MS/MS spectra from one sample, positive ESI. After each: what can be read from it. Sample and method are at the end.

MsmsSpectrum(SpectrumId="S1", SelectedIonMz=331.1901, Z="1+", mz_array=[331.1895, 315.1949, 313.1800, 287.2002, 286.1876, 285.1843, 269.1895, 267.1737, 239.1792, 211.1487, 203.1069, 193.1225, 189.0912, 183.1171, 163.0752, 157.1012, 153.0911, 147.1171, 147.0805, 133.1014, 131.0859, 121.1013, 119.0856, 109.1013, 107.0855, 95.0855, 93.0698, 81.0701], intensity_array=[36.6, 60.5, 20.4, 16.4, 26.4, 100.0, 21.1, 33.0, 33.3, 16.1, 31.7, 41.0, 9.8, 9.5, 19.3, 25.6, 18.5, 37.4, 31.1, 12.3, 9.8, 9.3, 9.2, 31.5, 15.5, 18.9, 9.5, 10.4], ion=["precursor", "", "C20H25O3+ (loss of H2O)", "C19H27O2+ (loss of CO2)", "", "C19H25O2+ (loss of CH2O2)", "C19H25O+ (loss of CH2O3)", "C19H23O+ (loss of CH2O2 + H2O)", "C18H23+ (loss of C2H4O4)", "C16H19+", "C13H15O2+", "C12H17O2+", "C12H13O2+", "C14H15+", "C10H11O2+", "C12H13+", "C9H13O2+", "C11H15+", "C10H11O+", "C10H13+", "C10H11+", "C9H13+", "C9H11+", "C8H13+", "C8H11+", "C7H11+", "C7H9+", "C6H9+"])
Call: Ion C20H27O4+, likely [M+H]+ of C20H26O4; structure open. Confidence 0.77. Retention 4.1 min.

MsmsSpectrum(SpectrumId="S2", SelectedIonMz=278.1902, Z="1+", mz_array=[278.1897, 259.1746, 234.1395, 233.1325, 228.1476, 218.1125, 205.1017, 192.0917, 191.0857, 179.0872, 178.0799, 155.0877, 149.0256, 129.0712, 118.0742, 117.0699, 109.1020, 105.0699, 95.0867, 93.0709, 92.0584, 91.0542, 84.0809, 83.0862, 81.0708, 69.0706, 67.0551, 58.0660], intensity_array=[100.0, 3.0, 8.6, 44.8, 1.8, 5.0, 6.1, 1.7, 11.0, 1.8, 2.0, 6.7, 7.8, 2.0, 1.8, 29.4, 2.0, 28.6, 6.6, 3.4, 1.8, 33.6, 8.9, 3.2, 7.5, 3.2, 4.2, 4.7], ion=["precursor", "", "", "C18H17+ (loss of C2H7N)", "", "", "C16H13+ (loss of C4H11N)", "", "C15H11+ (loss of C5H13N)", "", "", "", "", "", "", "C9H9+", "", "C8H9+", "", "", "", "C7H7+", "C5H10N+", "", "", "", "", "C3H8N+"])
Call: [M+H]+ of C20H23N. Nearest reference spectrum Amitriptyline, c12ccccc1C(=CCCN(C)C)c1ccccc1CC2; the fit is partial, so an isomer is as likely. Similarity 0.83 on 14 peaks. Retention 4.2 min.

MsmsSpectrum(SpectrumId="S3", SelectedIonMz=391.2843, Z="1+", mz_array=[391.2840, 374.2769, 373.2735, 356.2663, 355.2629, 338.2554, 337.2519, 319.2415, 213.1638, 199.1483, 185.1327, 173.1326, 161.1324, 160.1200, 159.1167, 147.1169, 145.1013, 135.1169, 133.1012, 131.0857, 121.1012, 119.0856, 109.1012, 107.0855, 105.0699, 95.0855, 93.0698, 81.0700], intensity_array=[12.0, 13.8, 47.1, 31.5, 100.0, 7.7, 23.5, 9.2, 10.9, 11.7, 6.1, 13.0, 14.7, 7.3, 47.9, 14.1, 14.9, 9.9, 18.6, 9.8, 8.2, 7.1, 6.7, 9.8, 18.1, 10.2, 5.9, 14.1], ion=["precursor", "", "C24H37O3+ (loss of H2O)", "", "C24H35O2+ (loss of 2 H2O)", "", "C24H33O+ (loss of 3 H2O)", "C24H31+ (loss of H8O4)", "C16H21+", "C15H19+", "C14H17+", "C13H17+", "C12H17+", "", "C12H15+", "C11H15+", "C11H13+", "C10H15+", "C10H13+", "C10H11+", "C9H13+", "C9H11+", "C8H13+", "C8H11+", "C8H9+", "C7H11+", "C7H9+", "C6H9+"])
Call: Ion formula C24H39O4+; adduct and structure open. Confidence 1.00. Retention 4.1 min.

MsmsSpectrum(SpectrumId="S4", SelectedIonMz=817.5818, Z="1+", mz_array=[392.2876, 391.2840, 374.2768, 373.2734, 356.2662, 355.2629, 338.2552, 337.2518, 319.2413, 213.1638, 199.1483, 185.1325, 175.1481, 173.1325, 161.1324, 159.1167, 149.1325, 147.1168, 145.1012, 135.1169, 133.1013, 131.0856, 121.1012, 109.1012, 107.0855, 105.0698, 95.0854, 81.0700], intensity_array=[4.5, 15.7, 16.3, 57.5, 28.9, 100.0, 5.3, 18.5, 7.0, 7.0, 7.6, 4.6, 5.0, 8.6, 12.3, 28.4, 5.7, 10.6, 9.0, 6.8, 8.2, 5.1, 5.5, 5.7, 5.7, 8.3, 5.7, 7.6], ion=["", "C24H39O4+", "", "C24H37O3+", "", "C24H35O2+", "", "C24H33O+", "C24H31+", "C16H21+", "C15H19+", "C14H17+", "C13H19+", "C13H17+", "C12H17+", "C12H15+", "C11H17+", "C11H15+", "C11H13+", "C10H15+", "C10H13+", "C10H11+", "C9H13+", "C8H13+", "C8H11+", "C8H9+", "C7H11+", "C6H9+"])
Call: Ion formula C48H81O10+; adduct and structure open. Confidence 1.00. Retention 4.1 min.
Ranked candidates for C24H40O5 [2M+H]+: Muricholic acid, CC(CCC(=O)O)C1CCC2C3C(O)C(O)C4CC(O)CCC4(C)C3CCC12C: 0.30 | other: 0.70

MsmsSpectrum(SpectrumId="S5", SelectedIonMz=178.1224, Z="1+", mz_array=[178.1227, 155.9769, 147.0459, 120.0542, 119.0493, 91.0542, 88.0224, 59.0737, 58.0655, 56.9656], intensity_array=[100.0, 6.9, 1.3, 6.8, 55.9, 14.1, 9.3, 1.5, 22.6, 1.7], ion=["precursor", "", "", "", "C8H7O+ (loss of C3H9N)", "C7H7+ (loss of C4H9NO)", "", "", "C3H8N+", ""])
Call: Ion formula C11H16NO+; adduct and structure open. Likely class: Benzene and substituted derivatives. Confidence 1.00. Retention 4.1 min.
Ranked candidates for C11H16NO [M]+: (3-formylphenyl)methyl-trimethylazanium, C[N+](C)(C)Cc1cccc(C=O)c1: 0.28 | (2-formylphenyl)methyl-trimethylazanium, C[N+](C)(C)Cc1ccccc1C=O: 0.27 | trimethyl(phenacyl)azanium, C[N+](C)(C)CC(=O)c1ccccc1: 0.16 | (4-formylphenyl)methyl-trimethylazanium, C[N+](C)(C)Cc1ccc(C=O)cc1: 0.04 | other: 0.25

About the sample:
Species: Mus musculus
Mass spectrometer: Q-Exactive
Study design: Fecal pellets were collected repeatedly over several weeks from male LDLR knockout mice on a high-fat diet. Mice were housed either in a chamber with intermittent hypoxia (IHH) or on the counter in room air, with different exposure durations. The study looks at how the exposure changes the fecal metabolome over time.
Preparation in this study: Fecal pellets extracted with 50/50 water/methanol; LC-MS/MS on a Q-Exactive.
Sample: extract: 50/50 water/methanol; medium: high-fat diet; setting: In chamber; genotype: LDLR knockout; cage: 1; treatment: intermittent hypoxia (IHH); dose: 8 weeks; latitude and longitude as deposited: 32.84 N, 117.26 W; material: feces; time: collection 8
Data set: Mouse Fecal Metabolites
